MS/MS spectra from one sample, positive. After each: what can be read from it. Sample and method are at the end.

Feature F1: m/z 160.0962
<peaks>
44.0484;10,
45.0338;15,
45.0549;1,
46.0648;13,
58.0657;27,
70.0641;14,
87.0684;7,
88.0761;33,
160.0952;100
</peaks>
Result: Ion C7H14NO3+, likely [M+H]+ of C7H13NO3; structure open. Confidence 0.91. Retention time: 1062 s.
Peak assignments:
  45.0338 = C2H5O+
  46.0648 = C2H8N+
  58.0657 = C3H8N+
  70.0641 = C4H8N+ (loss of C3H6O3)
  88.0761 = C4H10NO+ (loss of C3H4O2)
  160.0952 = C7H14NO3+ precursor
Chance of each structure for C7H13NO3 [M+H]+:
  Betonicine, C[N+]1(C)CC(O)CC1C(=O)[O-]: 32%
  other: 68%

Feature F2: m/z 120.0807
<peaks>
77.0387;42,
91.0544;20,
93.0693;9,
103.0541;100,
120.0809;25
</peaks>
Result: The ion is C8H10N+. Confidence 1.00. Retention time: 951 s.
Peak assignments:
  77.0387 = C6H5+ (loss of C2H5N)
  91.0544 = C7H7+ (loss of CH3N)
  93.0693 = C7H9+ (loss of HCN)
  103.0541 = C8H7+ (loss of NH3)
  120.0809 = C8H10N+ precursor

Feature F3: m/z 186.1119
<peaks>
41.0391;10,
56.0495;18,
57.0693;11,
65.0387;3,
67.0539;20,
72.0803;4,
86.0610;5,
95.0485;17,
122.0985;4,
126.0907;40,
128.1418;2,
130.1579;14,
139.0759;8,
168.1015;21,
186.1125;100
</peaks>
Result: The ion is C9H16NO3+. Confidence 0.92. Retention time: 931 s.
Peak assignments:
  41.0391 = C3H5+
  56.0495 = C3H6N+
  57.0693 = C4H9+
  65.0387 = C5H5+
  67.0539 = C5H7+
  72.0803 = C4H10N+
  95.0485 = C6H7O+ (loss of C3H9NO2)
  126.0907 = C7H12NO+ (loss of C2H4O2)
  139.0759 = C8H11O2+ (loss of CH5NO)
  168.1015 = C9H14NO2+ (loss of H2O)
  186.1125 = C9H16NO3+ precursor

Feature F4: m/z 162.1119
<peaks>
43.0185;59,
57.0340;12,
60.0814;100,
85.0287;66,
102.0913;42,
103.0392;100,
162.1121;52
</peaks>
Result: The ion is C7H16NO3+. Confidence 1.00. Retention time: 1222 s.
Peak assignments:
  43.0185 = C2H3O+
  57.0340 = C3H5O+
  60.0814 = C3H10N+
  85.0287 = C4H5O2+ (loss of C3H11NO)
  102.0913 = C5H12NO+ (loss of C2H4O2)
  103.0392 = C4H7O3+ (loss of C3H9N)
  162.1121 = C7H16NO3+ precursor

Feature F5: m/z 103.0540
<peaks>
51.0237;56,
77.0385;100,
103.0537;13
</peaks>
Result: The ion is C8H7+. Confidence 1.00. Retention time: 950 s.
Peak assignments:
  51.0237 = C4H3+ (loss of C4H4)
  77.0385 = C6H5+ (loss of C2H2)
  103.0537 = C8H7+ precursor

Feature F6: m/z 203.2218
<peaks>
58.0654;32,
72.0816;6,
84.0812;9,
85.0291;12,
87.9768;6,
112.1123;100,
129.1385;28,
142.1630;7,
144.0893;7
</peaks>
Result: Putatively Spermine (C10H26N4, [M+H]+): NCCCNCCCCNCCCN. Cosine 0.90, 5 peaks. Retention time: 960 s.
Peak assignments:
  58.0654 = C3H8N+
  72.0816 = C4H10N+
  84.0812 = C5H10N+
  129.1385 = C7H17N2+ (loss of C3H10N2)

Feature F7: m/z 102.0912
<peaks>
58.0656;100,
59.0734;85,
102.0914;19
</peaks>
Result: The ion is C5H12NO+. May be an in-source fragment. Confidence 0.98. Retention time: 1225 s.
Peak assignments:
  58.0656 = C3H8N+ (loss of C2H4O)
  102.0914 = C5H12NO+ precursor

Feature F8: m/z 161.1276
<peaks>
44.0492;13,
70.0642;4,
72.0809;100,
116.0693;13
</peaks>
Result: The ion is C7H17N2O2+. Confidence 1.00. Retention time: 883 s.
Peak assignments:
  44.0492 = C2H6N+
  70.0642 = C4H8N+ (loss of C3H9NO2)
  72.0809 = C4H10N+ (loss of C3H7NO2)

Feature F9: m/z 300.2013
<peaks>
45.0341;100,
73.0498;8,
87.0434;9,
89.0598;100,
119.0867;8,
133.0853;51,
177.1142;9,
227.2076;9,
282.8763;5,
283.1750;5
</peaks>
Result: Best structure, with high confidence: Hexaethylene glycol, OCCOCCOCCOCCOCCOCCO (C12H26O7, [M+NH4]+). Confidence 0.90. Retention time: 1144 s.
Peak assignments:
  45.0341 = C2H5O+
  87.0434 = C4H7O2+
  89.0598 = C4H9O2+
  133.0853 = C6H13O3+
  283.1750 = C12H27O7+ (loss of NH3)
Chance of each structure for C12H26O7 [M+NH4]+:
  Hexaethylene glycol, OCCOCCOCCOCCOCCOCCO: 90%
  other: 10%

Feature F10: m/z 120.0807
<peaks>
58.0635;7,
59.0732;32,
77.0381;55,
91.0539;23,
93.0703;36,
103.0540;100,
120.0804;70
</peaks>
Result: The ion is C8H10N+. Confidence 1.00. Retention time: 982 s.
Peak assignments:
  77.0381 = C6H5+ (loss of C2H5N)
  91.0539 = C7H7+ (loss of CH3N)
  93.0703 = C7H9+ (loss of HCN)
  103.0540 = C8H7+ (loss of NH3)
  120.0804 = C8H10N+ precursor

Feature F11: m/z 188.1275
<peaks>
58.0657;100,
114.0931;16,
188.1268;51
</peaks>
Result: The ion is C9H18NO3+. Confidence 0.99. Retention time: 930 s.
Peak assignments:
  58.0657 = C3H8N+
  188.1268 = C9H18NO3+ precursor

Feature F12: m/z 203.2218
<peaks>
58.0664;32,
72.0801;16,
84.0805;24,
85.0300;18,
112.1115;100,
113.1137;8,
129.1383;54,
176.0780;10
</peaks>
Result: Putatively Spermine (C10H26N4, [M+H]+): NCCCNCCCCNCCCN. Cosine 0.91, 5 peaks. Retention time: 918 s.
Peak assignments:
  72.0801 = C4H10N+
  84.0805 = C5H10N+
  129.1383 = C7H17N2+ (loss of C3H10N2)

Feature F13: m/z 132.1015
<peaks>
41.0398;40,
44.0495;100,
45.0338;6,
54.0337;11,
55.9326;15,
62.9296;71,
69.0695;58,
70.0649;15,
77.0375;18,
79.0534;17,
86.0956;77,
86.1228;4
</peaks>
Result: Ion C6H14NO2+, likely [M+H]+ of C6H13NO2; structure open. Class: Carboxylic acids and derivatives. Confidence 0.98. Retention time: 1013 s.
Peak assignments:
  44.0495 = C2H6N+ (loss of C4H8O2)
  45.0338 = C2H5O+ (loss of C4H9NO)
  54.0337 = C3H4N+ (loss of C3H10O2)
  69.0695 = C5H9+ (loss of CH5NO2)
  70.0649 = C4H8N+ (loss of C2H6O2)
  79.0534 = C6H7+ (loss of 2 H2O + NH3)
  86.0956 = C5H12N+ (loss of CH2O2)
Chance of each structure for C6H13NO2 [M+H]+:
  Isoleucine, CCC(C)C(N)C(=O)O: 37%
  Leucine, CC(C)CC(N)C(=O)O: 10%
  Norleucine, CCCCC(N)C(=O)O: 3%
  other: 50%

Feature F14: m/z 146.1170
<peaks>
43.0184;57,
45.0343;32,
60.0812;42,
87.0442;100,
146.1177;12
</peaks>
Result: Ion C7H16NO2+, likely [M]+ of C7H16NO2; structure open. Confidence 0.90. Retention time: 888 s.
Peak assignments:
  43.0184 = C2H3O+
  45.0343 = C2H5O+
  60.0812 = C3H10N+ (loss of C4H6O2)
  87.0442 = C4H7O2+ (loss of C3H9N)
  146.1177 = C7H16NO2+ precursor
Chance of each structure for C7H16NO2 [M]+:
  Deoxycarnitine, C[N+](C)(C)CCCC(=O)O: 42%
  Acetylcholine, CC(=O)OCC[N+](C)(C)C: 10%
  other: 48%

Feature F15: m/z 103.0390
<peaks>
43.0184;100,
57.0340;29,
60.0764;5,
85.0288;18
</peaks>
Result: The ion is C4H7O3+. May be an in-source fragment. Confidence 1.00. Retention time: 1224 s.
Peak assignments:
  43.0184 = C2H3O+ (loss of C2H4O2)
  57.0340 = C3H5O+ (loss of CH2O2)
  85.0288 = C4H5O2+ (loss of H2O)

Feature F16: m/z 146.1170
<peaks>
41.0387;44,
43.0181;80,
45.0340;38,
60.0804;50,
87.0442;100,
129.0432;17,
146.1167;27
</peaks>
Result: Ion C7H16NO2+, likely [M]+ of C7H16NO2; structure open. Confidence 0.88. Retention time: 923 s.
Peak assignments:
  41.0387 = C3H5+
  43.0181 = C2H3O+
  45.0340 = C2H5O+
  60.0804 = C3H10N+ (loss of C4H6O2)
  87.0442 = C4H7O2+ (loss of C3H9N)
  146.1167 = C7H16NO2+ precursor
Chance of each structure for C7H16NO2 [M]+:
  Deoxycarnitine, C[N+](C)(C)CCCC(=O)O: 31%
  Acetylcholine, CC(=O)OCC[N+](C)(C)C: 10%
  other: 59%

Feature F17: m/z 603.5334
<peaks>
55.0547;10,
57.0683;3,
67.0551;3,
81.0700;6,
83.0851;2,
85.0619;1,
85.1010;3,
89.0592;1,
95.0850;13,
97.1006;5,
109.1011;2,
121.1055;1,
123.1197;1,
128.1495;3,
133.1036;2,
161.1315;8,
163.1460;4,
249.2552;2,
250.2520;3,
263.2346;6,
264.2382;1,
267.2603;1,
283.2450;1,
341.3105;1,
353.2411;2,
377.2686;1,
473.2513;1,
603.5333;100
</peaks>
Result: The ion is C39H71O4+. Class: Glycerolipids. Confidence 0.95. Retention time: 926 s.
Peak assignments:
  55.0547 = C4H7+
  67.0551 = C5H7+
  81.0700 = C6H9+
  83.0851 = C6H11+
  85.1010 = C6H13+
  95.0850 = C7H11+
  97.1006 = C7H13+
  109.1011 = C8H13+
  161.1315 = C12H17+
  377.2686 = C23H37O4+
  603.5333 = C39H71O4+ precursor

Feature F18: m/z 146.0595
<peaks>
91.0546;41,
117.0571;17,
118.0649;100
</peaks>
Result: The ion is C9H8NO+. May be an in-source fragment. Confidence 1.00. Retention time: 1033 s.
Peak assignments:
  91.0546 = C7H7+ (loss of C2HNO)
  117.0571 = C8H7N+•
  118.0649 = C8H8N+ (loss of CO)

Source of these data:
Species: Homo sapiens
MS platform: 6545 Q-TOF LC/MS
Data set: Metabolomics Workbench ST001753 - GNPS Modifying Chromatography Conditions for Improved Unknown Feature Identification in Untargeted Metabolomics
